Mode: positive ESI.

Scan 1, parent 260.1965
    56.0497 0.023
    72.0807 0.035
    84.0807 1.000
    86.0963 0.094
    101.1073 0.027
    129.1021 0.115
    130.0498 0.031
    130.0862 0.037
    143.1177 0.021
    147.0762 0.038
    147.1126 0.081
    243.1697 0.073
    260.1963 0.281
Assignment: Ion formula C12H26N3O3+; adduct and structure open. Class: Carboxylic acids and derivatives. Confidence 1.00. Retention time: 64 s.
Fragment ions: m/z 84.0807 C5H10N+ (C7H16N2O3 lost); m/z 86.0963 C5H12N+ (C7H14N2O3 lost); m/z 129.1021 C6H13N2O+ (C6H13NO2 lost); m/z 147.1126 C6H15N2O2+ (C6H11NO lost); m/z 243.1697 C12H23N2O3+ (NH3 lost); m/z 260.1963 precursor

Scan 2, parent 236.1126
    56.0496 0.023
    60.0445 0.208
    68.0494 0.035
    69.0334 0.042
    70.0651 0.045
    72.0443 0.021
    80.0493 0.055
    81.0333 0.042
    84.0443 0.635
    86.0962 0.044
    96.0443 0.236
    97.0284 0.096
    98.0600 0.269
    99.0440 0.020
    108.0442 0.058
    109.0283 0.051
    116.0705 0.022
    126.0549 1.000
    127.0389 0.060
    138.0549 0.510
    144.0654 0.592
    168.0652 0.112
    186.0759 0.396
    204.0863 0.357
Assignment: [M+H]+ of C9H17NO6. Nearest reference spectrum Methyl 2-acetamido-2-deoxy-beta-D-glucopyranoside, COC1OC(CO)C(O)C(O)C1NC(C)=O; the fit is partial, so an isomer is as likely. Retention time: 65 s.
Fragment ions: m/z 84.0443 C4H6NO+ (C5H12O5 lost); m/z 96.0443 C5H6NO+ (C4H12O5 lost); m/z 126.0549 C6H8NO2+ (C3H10O4 lost); m/z 138.0549 C7H8NO2+ (C2H10O4 lost); m/z 144.0654 C6H10NO3+ (C3H8O3 lost); m/z 168.0652 C8H10NO3+ (CH8O3 lost); m/z 186.0759 C8H12NO4+ (CH6O2 lost); m/z 204.0863 C8H14NO5+ (CH4O lost)

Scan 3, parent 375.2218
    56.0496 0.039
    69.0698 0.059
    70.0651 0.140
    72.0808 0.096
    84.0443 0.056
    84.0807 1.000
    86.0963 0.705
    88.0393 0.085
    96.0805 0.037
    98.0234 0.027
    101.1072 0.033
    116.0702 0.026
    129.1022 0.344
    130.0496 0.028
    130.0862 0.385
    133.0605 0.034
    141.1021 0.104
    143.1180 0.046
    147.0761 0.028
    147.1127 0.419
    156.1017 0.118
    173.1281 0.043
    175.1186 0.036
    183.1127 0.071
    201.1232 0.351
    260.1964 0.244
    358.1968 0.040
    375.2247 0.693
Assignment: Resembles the [M+H]+ spectrum of Lysylvaline (CC(C)C(NC(=O)C(N)CCCCN)C(=O)O, m/z 246.1812); the precursor differs by +C5H7NO3. 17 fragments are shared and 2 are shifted. Likely C16H30N4O6, observed as [M+H]+. The link is tentative. Retention time: 66 s.
Fragment ions: m/z 56.0496 C3H6N+; m/z 69.0698 C5H9+; m/z 70.0651 C4H8N+; m/z 72.0808 C4H10N+; m/z 84.0443 C4H6NO+; m/z 84.0807 C5H10N+; m/z 86.0963 C5H12N+; m/z 88.0393 C3H6NO2+; m/z 101.1072 C5H13N2+; m/z 116.0702 C5H10NO2+; m/z 129.1022 C6H13N2O+; m/z 130.0862 C6H12NO2+; m/z 143.1180 C7H15N2O+; m/z 147.1127 C6H15N2O2+; m/z 201.1232 C9H17N2O3+ (C7H14N2O3 lost); m/z 358.1968 C16H28N3O6+ (NH3 lost); m/z 375.2247 precursor

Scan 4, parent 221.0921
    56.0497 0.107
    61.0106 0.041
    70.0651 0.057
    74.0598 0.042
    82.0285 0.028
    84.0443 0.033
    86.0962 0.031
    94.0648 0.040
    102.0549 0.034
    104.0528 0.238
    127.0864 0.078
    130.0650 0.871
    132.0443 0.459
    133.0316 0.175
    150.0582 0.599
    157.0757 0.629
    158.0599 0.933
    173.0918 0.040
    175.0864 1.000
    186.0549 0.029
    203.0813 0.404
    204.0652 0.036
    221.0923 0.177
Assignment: Ion C11H13N2O3+, likely [M+H]+ of C11H12N2O3; structure open. Confidence 0.92. Retention time: 69 s.
Fragment ions: m/z 56.0497 C3H6N+ (C8H7NO3 lost); m/z 70.0651 C4H8N+ (C7H5NO3 lost); m/z 74.0598 C3H8NO+ (C8H5NO2 lost); m/z 130.0650 C9H8N+ (C2H5NO3 lost); m/z 132.0443 C8H6NO+ (C3H7NO2 lost); m/z 157.0757 C10H9N2+ (CH2O2 + H2O lost); m/z 158.0599 C10H8NO+ (CH5NO2 lost); m/z 175.0864 C10H11N2O+ (CH2O2 lost); m/z 203.0813 C11H11N2O2+ (H2O lost); m/z 221.0923 precursor
Ranked candidates for C11H12N2O3 [M+H]+: Oxindolylalanine, NC(CC1C(=O)Nc2ccccc21)C(=O)O: 38%; 2-amino-3-(3-hydroxyindol-3-yl)propanoic acid, NC(CC1(O)C=Nc2ccccc21)C(=O)O: 6%; O=CC1CC2(O)c3ccccc3NC2(O)N1: 4%; none of these: 52%

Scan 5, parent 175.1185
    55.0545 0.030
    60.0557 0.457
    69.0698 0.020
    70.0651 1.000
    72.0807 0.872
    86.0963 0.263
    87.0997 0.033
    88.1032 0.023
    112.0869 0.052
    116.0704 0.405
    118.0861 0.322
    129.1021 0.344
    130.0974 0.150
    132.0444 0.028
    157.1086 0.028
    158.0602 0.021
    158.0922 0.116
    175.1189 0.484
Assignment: Tentative: Arginine (C6H14N4O2, [M+H]+), N=C(N)NCCCC(N)C(=O)O, or a close isomer. Retention time: 70 s.
Fragment ions: m/z 70.0651 C4H8N+ (C2H7N3O2 lost); m/z 72.0807 C4H10N+ (C2H5N3O2 lost); m/z 112.0869 C5H10N3+ (CH5NO2 lost); m/z 116.0704 C5H10NO2+ (CH5N3 lost); m/z 130.0974 C5H12N3O+ (CH3NO lost); m/z 158.0922 C6H12N3O2+ (NH3 lost); m/z 175.1189 precursor

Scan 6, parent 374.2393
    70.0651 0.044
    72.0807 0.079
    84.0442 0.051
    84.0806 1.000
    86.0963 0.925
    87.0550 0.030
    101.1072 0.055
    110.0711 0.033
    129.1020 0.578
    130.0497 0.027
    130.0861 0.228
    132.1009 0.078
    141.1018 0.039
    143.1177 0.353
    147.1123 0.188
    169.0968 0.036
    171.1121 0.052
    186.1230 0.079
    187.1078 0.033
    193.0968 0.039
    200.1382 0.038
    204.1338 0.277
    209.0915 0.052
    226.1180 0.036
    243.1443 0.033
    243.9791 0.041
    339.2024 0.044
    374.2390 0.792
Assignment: Ion C16H32N5O5+, likely [M+H]+ of C16H31N5O5; structure open. Class: Polypeptides. Confidence 0.99. Retention time: 70 s.
Fragment ions: m/z 70.0651 C4H8N+; m/z 72.0807 C4H10N+; m/z 84.0442 C4H6NO+; m/z 84.0806 C5H10N+; m/z 86.0963 C5H12N+; m/z 101.1072 C5H13N2+; m/z 129.1020 C6H13N2O+; m/z 130.0861 C6H12NO2+; m/z 132.1009 C6H14NO2+; m/z 143.1177 C7H15N2O+; m/z 147.1123 C6H15N2O2+; m/z 171.1121 C8H15N2O2+; m/z 186.1230 C8H16N3O2+ (C8H16N2O3 lost); m/z 204.1338 C8H18N3O3+ (C8H14N2O2 lost); m/z 339.2024 C16H27N4O4+ (H2O + NH3 lost); m/z 374.2390 precursor
Ranked candidates for C16H31N5O5 [M+H]+: CC(C)CC(NC(=O)CN)C(=O)NCC(=O)NC(CCCCN)C(=O)O (in silico): 19%; none of these: 81%

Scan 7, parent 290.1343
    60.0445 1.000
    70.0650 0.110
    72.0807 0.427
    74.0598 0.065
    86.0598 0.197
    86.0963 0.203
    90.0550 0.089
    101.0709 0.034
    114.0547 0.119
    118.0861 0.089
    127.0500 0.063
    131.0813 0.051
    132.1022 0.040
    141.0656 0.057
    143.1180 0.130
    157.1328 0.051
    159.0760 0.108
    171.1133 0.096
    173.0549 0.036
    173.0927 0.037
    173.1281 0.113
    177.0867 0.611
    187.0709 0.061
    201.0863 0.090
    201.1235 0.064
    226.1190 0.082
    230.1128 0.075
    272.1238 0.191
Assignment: Ion C11H20N3O6+, likely [M+H]+ of C11H19N3O6; structure open. Class: Polypeptides. Confidence 0.99. Retention time: 70 s.
Fragment ions: m/z 60.0445 C2H6NO+; m/z 70.0650 C4H8N+; m/z 72.0807 C4H10N+; m/z 74.0598 C3H8NO+; m/z 86.0598 C4H8NO+; m/z 86.0963 C5H12N+; m/z 90.0550 C3H8NO2+; m/z 114.0547 C5H8NO2+ (C6H12N2O4 lost); m/z 118.0861 C5H12NO2+ (C6H8N2O4 lost); m/z 127.0500 C5H7N2O2+ (C6H13NO4 lost); m/z 131.0813 C5H11N2O2+ (C6H9NO4 lost); m/z 141.0656 C6H9N2O2+ (C5H11NO4 lost); m/z 143.1180 C7H15N2O+ (C4H5NO5 lost); m/z 157.1328 C8H17N2O+ (C3H3NO5 lost); m/z 159.0760 C6H11N2O3+ (C5H9NO3 lost); m/z 171.1133 C8H15N2O2+ (C3H5NO4 lost); m/z 173.1281 C8H17N2O2+ (C3H3NO4 lost); m/z 177.0867 C6H13N2O4+ (C5H7NO2 lost); m/z 187.0709 C7H11N2O4+ (C4H9NO2 lost); m/z 201.0863 C8H13N2O4+ (C3H7NO2 lost); m/z 201.1235 C9H17N2O3+ (C2H3NO3 lost); m/z 226.1190 C10H16N3O3+ (CH2O2 + H2O lost); m/z 230.1128 C9H16N3O4+ (C2H4O2 lost); m/z 272.1238 C11H18N3O5+ (H2O lost)
Ranked candidates for C11H19N3O6 [M+H]+: CC(=O)NC(C)C(=O)NC(CO)C(=O)NC(C)C(=O)O (in silico): 22%; none of these: 78%

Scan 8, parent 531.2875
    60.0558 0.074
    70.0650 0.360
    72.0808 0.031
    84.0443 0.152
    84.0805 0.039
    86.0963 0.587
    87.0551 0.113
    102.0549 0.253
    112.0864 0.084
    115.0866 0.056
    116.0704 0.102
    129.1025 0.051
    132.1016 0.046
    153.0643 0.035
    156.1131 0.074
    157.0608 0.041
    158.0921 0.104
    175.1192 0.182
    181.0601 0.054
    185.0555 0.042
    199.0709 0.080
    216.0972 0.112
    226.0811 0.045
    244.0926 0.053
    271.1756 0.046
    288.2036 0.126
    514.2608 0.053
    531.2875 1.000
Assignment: Ion C21H39N8O8+, likely [M+H]+ of C21H38N8O8; structure open. Class: Polypeptides. Confidence 0.99. Retention time: 74 s.
Fragment ions: m/z 70.0650 C4H8N+; m/z 72.0808 C4H10N+; m/z 84.0443 C4H6NO+; m/z 84.0805 C5H10N+; m/z 86.0963 C5H12N+; m/z 87.0551 C3H7N2O+; m/z 102.0549 C4H8NO2+; m/z 112.0864 C5H10N3+; m/z 115.0866 C5H11N2O+; m/z 116.0704 C5H10NO2+; m/z 129.1025 C6H13N2O+; m/z 132.1016 C6H14NO2+; m/z 156.1131 C7H14N3O+; m/z 157.0608 C6H9N2O3+; m/z 158.0921 C6H12N3O2+; m/z 175.1192 C6H15N4O2+; m/z 181.0601 C8H9N2O3+; m/z 185.0555 C7H9N2O4+; m/z 199.0709 C8H11N2O4+; m/z 216.0972 C8H14N3O4+; m/z 226.0811 C9H12N3O4+; m/z 244.0926 C9H14N3O5+; m/z 271.1756 C12H23N4O3+; m/z 288.2036 C12H26N5O3+; m/z 514.2608 C21H36N7O8+ (NH3 lost); m/z 531.2875 precursor
Ranked candidates for C21H38N8O8 [M+H]+: CC(C)CC(NC(=O)C(CCC(=O)O)NC(=O)C(N)CC(N)=O)C(=O)NC(CCCNC(=N)N)C(=O)O (in silico): 15%; CCC(C)C(NC(=O)C(CCC(=O)O)NC(=O)C(N)CC(N)=O)C(=O)NC(CCCNC(=N)N)C(=O)O (in silico): 5%; none of these: 80%

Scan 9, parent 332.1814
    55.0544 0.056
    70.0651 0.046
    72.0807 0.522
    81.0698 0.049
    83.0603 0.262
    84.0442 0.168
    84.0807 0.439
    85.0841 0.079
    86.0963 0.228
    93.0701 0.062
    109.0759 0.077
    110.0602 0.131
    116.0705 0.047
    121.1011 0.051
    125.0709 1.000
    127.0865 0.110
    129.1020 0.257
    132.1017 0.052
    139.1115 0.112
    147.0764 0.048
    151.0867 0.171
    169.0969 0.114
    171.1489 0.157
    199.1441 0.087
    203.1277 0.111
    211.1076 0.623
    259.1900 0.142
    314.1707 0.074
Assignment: Ion formula probably C14H26N3O6+. Confidence 0.89. Retention time: 77 s.
Fragment ions: m/z 55.0544 C4H7+; m/z 70.0651 C4H8N+; m/z 72.0807 C4H10N+; m/z 81.0698 C6H9+; m/z 83.0603 C4H7N2+; m/z 84.0442 C4H6NO+; m/z 84.0807 C5H10N+; m/z 86.0963 C5H12N+; m/z 93.0701 C7H9+; m/z 109.0759 C6H9N2+; m/z 110.0602 C6H8NO+; m/z 116.0705 C5H10NO2+; m/z 121.1011 C9H13+; m/z 125.0709 C6H9N2O+; m/z 127.0865 C6H11N2O+; m/z 129.1020 C6H13N2O+; m/z 132.1017 C6H14NO2+; m/z 139.1115 C9H15O+ (C5H11N3O5 lost); m/z 147.0764 C5H11N2O3+ (C9H15NO3 lost); m/z 151.0867 C8H11N2O+ (C6H15NO5 lost); m/z 169.0969 C8H13N2O2+ (C6H13NO4 lost); m/z 171.1489 C9H19N2O+ (C5H7NO5 lost); m/z 199.1441 C10H19N2O2+ (C4H7NO4 lost); m/z 203.1277 C10H19O4+ (C4H7N3O2 lost); m/z 211.1076 C10H15N2O3+ (C4H11NO3 lost); m/z 314.1707 C14H24N3O5+ (H2O lost)

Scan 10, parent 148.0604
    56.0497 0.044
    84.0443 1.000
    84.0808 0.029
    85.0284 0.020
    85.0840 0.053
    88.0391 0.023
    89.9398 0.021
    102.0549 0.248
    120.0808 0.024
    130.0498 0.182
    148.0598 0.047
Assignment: [M+H]+, C5H9NO4, NC(CCC(=O)O)C(=O)O, glutamic acid [level 2]. Belongs to Organic acids and derivatives / Carboxylic acids and derivatives. Retention time: 83 s.
Fragment ions: m/z 56.0497 C3H6N+ (C2H4O4 lost); m/z 84.0443 C4H6NO+ (CH2O2 + H2O lost); m/z 85.0284 C4H5O2+ (CH5NO2 lost); m/z 102.0549 C4H8NO2+ (CH2O2 lost); m/z 130.0498 C5H8NO3+ (H2O lost); m/z 148.0598 precursor

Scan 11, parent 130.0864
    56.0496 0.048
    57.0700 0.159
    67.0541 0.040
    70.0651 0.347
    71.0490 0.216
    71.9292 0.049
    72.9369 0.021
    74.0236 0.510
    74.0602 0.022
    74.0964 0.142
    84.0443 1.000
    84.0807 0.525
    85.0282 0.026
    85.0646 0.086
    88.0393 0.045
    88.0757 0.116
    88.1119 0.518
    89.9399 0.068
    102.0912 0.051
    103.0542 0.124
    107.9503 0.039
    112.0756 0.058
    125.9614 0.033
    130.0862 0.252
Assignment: Ion formula C6H12NO2+; adduct and structure open. Class: Carboxylic acids and derivatives. May be an in-source fragment. Confidence 1.00. Retention time: 83 s.
Fragment ions: m/z 56.0496 C3H6N+ (C3H6O2 lost); m/z 57.0700 C4H9+ (C2H3NO2 lost); m/z 70.0651 C4H8N+ (C2H4O2 lost); m/z 71.0490 C4H7O+ (C2H5NO lost); m/z 74.0236 C2H4NO2+ (C4H8 lost); m/z 74.0964 C4H12N+ (C2O2 lost); m/z 84.0443 C4H6NO+ (C2H6O lost); m/z 84.0807 C5H10N+ (CH2O2 lost); m/z 85.0646 C5H9O+ (CH3NO lost); m/z 88.0393 C3H6NO2+ (C3H6 lost); m/z 88.0757 C4H10NO+ (C2H2O lost); m/z 102.0912 C5H12NO+ (CO lost); m/z 112.0756 C6H10NO+ (H2O lost); m/z 130.0862 precursor

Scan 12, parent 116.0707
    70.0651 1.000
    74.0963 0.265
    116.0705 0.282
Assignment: Ion formula C5H10NO2+; adduct and structure open. Class: Carboxylic acids and derivatives. May be an in-source fragment. Confidence 1.00. Retention time: 83 s.
Fragment ions: m/z 70.0651 C4H8N+ (CH2O2 lost); m/z 116.0705 precursor

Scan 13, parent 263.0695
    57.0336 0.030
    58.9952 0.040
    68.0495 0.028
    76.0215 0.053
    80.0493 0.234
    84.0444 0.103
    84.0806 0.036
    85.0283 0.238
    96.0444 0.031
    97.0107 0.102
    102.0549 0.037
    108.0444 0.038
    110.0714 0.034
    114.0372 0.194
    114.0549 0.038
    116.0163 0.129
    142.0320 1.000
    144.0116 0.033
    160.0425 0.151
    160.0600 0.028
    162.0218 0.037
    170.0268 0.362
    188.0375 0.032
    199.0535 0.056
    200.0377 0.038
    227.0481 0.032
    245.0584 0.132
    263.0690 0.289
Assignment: Ion formula C9H15N2O5S+; adduct and structure open. Class: Carboxylic acids and derivatives. Confidence 0.99. Retention time: 86 s.
Fragment ions: m/z 76.0215 C2H6NS+ (C7H9NO5 lost); m/z 80.0493 C5H6N+ (C4H9NO5S lost); m/z 84.0444 C4H6NO+ (C5H9NO4S lost); m/z 85.0283 C4H5O2+ (C5H10N2O3S lost); m/z 97.0107 C5H5S+ (C4H10N2O5 lost); m/z 114.0372 C5H8NS+ (C4H7NO5 lost); m/z 116.0163 C4H6NOS+ (C5H9NO4 lost); m/z 142.0320 C6H8NOS+ (C3H7NO4 lost); m/z 160.0425 C6H10NO2S+ (C3H5NO3 lost); m/z 170.0268 C7H8NO2S+ (C2H7NO3 lost); m/z 199.0535 C8H11N2O2S+ (CH2O2 + H2O lost); m/z 245.0584 C9H13N2O4S+ (H2O lost); m/z 263.0690 precursor
Ranked candidates for C9H16N2O6S [M+H-H2O]+: O=C(O)CCC(O)NC(CS)C(=O)NCC(=O)O (in silico): 16%; none of these: 84%

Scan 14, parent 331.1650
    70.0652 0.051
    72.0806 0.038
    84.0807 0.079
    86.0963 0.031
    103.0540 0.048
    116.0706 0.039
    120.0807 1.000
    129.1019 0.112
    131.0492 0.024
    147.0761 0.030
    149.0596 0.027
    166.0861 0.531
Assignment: Ion formula C18H23N2O4+; adduct and structure open. Confidence 1.00. Retention time: 100 s.
Fragment ions: m/z 70.0652 C4H8N+; m/z 84.0807 C5H10N+; m/z 103.0540 C8H7+; m/z 120.0807 C8H10N+; m/z 129.1019 C6H13N2O+; m/z 166.0861 C9H12NO2+ (C9H11NO2 lost)

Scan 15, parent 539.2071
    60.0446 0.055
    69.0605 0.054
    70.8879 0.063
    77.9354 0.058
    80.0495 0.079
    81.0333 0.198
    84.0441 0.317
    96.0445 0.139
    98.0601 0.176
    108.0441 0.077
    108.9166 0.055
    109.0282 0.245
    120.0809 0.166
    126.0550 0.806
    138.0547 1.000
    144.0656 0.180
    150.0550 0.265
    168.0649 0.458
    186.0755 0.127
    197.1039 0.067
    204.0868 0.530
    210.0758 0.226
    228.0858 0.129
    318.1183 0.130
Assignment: Level 3: C21H34N2O14 | [M+H]+ | (NAG)(DAM)-None or isomer | CC(=O)NC1C(OC2C(COC(C)=O)OC(O)C(NC(C)=O)C2OC(C)C(=O)O)OC(CO)C(O)C1O. (Organooxygen compounds). Retention time: 104 s.
Fragment ions: m/z 84.0441 C4H6NO+; m/z 108.0441 C6H6NO+; m/z 109.0282 C6H5O2+; m/z 126.0550 C6H8NO2+; m/z 138.0547 C7H8NO2+; m/z 144.0656 C6H10NO3+; m/z 150.0550 C8H8NO2+; m/z 168.0649 C8H10NO3+; m/z 186.0755 C8H12NO4+; m/z 204.0868 C8H14NO5+; m/z 210.0758 C10H12NO4+

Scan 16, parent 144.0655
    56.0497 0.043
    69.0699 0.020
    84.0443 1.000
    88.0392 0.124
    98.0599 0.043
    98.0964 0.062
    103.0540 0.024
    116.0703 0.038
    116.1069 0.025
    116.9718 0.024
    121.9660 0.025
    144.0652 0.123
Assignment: Ion formula C6H10NO3+; adduct and structure open. Class: Carboxylic acids and derivatives. Confidence 1.00. Retention time: 113 s.
Fragment ions: m/z 56.0497 C3H6N+ (C3H4O3 lost); m/z 84.0443 C4H6NO+ (C2H4O2 lost); m/z 88.0392 C3H6NO2+ (C3H4O lost); m/z 98.0599 C5H8NO+ (CH2O2 lost); m/z 144.0652 precursor

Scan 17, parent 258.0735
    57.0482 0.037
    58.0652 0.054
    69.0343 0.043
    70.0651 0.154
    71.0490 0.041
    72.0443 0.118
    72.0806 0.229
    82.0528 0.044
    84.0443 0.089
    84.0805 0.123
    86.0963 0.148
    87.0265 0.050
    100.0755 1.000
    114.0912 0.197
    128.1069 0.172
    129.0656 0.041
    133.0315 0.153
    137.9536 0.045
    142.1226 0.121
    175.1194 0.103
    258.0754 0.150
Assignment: Ion formula C12H13NNaO4+; adduct and structure open. Another ion of the same compound would help confirm this. Confidence 0.95. Retention time: 151 s.
Fragment ions: m/z 58.0652 C3H8N+; m/z 69.0343 C4H5O+ (C8H8NNaO3 lost); m/z 70.0651 C4H8N+ (C8H5NaO4 lost); m/z 71.0490 C4H7O+ (C8H6NNaO3 lost); m/z 72.0443 C3H6NO+ (C9H7NaO3 lost); m/z 72.0806 C4H10N+ (C8H3NaO4 lost); m/z 84.0443 C4H6NO+ (C8H7NaO3 lost); m/z 84.0805 C5H10N+ (C7H3NaO4 lost); m/z 100.0755 C5H10NO+ (C7H3NaO3 lost); m/z 258.0754 precursor

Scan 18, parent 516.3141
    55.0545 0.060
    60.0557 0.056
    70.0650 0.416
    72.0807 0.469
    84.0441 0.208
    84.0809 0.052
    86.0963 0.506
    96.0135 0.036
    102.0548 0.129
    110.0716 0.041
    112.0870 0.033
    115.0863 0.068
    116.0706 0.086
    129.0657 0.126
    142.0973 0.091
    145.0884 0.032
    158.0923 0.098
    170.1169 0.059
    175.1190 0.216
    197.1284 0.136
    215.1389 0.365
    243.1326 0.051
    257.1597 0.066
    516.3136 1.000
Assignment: Ion formula C22H42N7O7+; adduct and structure open. Confidence 0.99. Retention time: 168 s.
Fragment ions: m/z 55.0545 C4H7+; m/z 70.0650 C4H8N+; m/z 72.0807 C4H10N+; m/z 84.0441 C4H6NO+; m/z 84.0809 C5H10N+; m/z 86.0963 C5H12N+; m/z 102.0548 C4H8NO2+; m/z 110.0716 C5H8N3+; m/z 112.0870 C5H10N3+; m/z 115.0863 C5H11N2O+; m/z 116.0706 C5H10NO2+; m/z 129.0657 C5H9N2O2+; m/z 142.0973 C6H12N3O+; m/z 158.0923 C6H12N3O2+; m/z 170.1169 C9H16NO2+; m/z 175.1190 C6H15N4O2+; m/z 197.1284 C10H17N2O2+; m/z 215.1389 C10H19N2O3+; m/z 257.1597 C11H21N4O3+; m/z 516.3136 precursor

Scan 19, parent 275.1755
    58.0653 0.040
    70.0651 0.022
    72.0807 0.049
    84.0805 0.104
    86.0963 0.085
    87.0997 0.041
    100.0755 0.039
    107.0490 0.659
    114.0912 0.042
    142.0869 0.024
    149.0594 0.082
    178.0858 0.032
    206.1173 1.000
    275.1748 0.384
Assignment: Ion formula probably C16H23N2O2+. Confidence 0.71. Retention time: 170 s.
Fragment ions: m/z 58.0653 C3H8N+; m/z 72.0807 C4H10N+; m/z 84.0805 C5H10N+ (C11H13NO2 lost); m/z 86.0963 C5H12N+ (C11H11NO2 lost); m/z 107.0490 C7H7O+ (C9H16N2O lost); m/z 114.0912 C6H12NO+ (C10H11NO lost); m/z 149.0594 C9H9O2+ (C7H14N2 lost); m/z 206.1173 C12H16NO2+ (C4H7N lost); m/z 275.1748 precursor

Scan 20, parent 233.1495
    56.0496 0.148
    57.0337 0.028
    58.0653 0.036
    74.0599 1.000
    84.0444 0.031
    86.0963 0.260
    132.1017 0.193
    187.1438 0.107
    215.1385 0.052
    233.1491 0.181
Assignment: Ion formula C10H21N2O4+; adduct and structure open. Class: Carboxylic acids and derivatives. Confidence 1.00. Retention time: 176 s.
Fragment ions: m/z 56.0496 C3H6N+ (C7H15NO4 lost); m/z 74.0599 C3H8NO+ (C7H13NO3 lost); m/z 86.0963 C5H12N+ (C5H9NO4 lost); m/z 132.1017 C6H14NO2+ (C4H7NO2 lost); m/z 187.1438 C9H19N2O2+ (CH2O2 lost); m/z 215.1385 C10H19N2O3+ (H2O lost); m/z 233.1491 precursor

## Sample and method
Organism or sample type: Mus musculus
Mass spectrometer: Q Exactive
Data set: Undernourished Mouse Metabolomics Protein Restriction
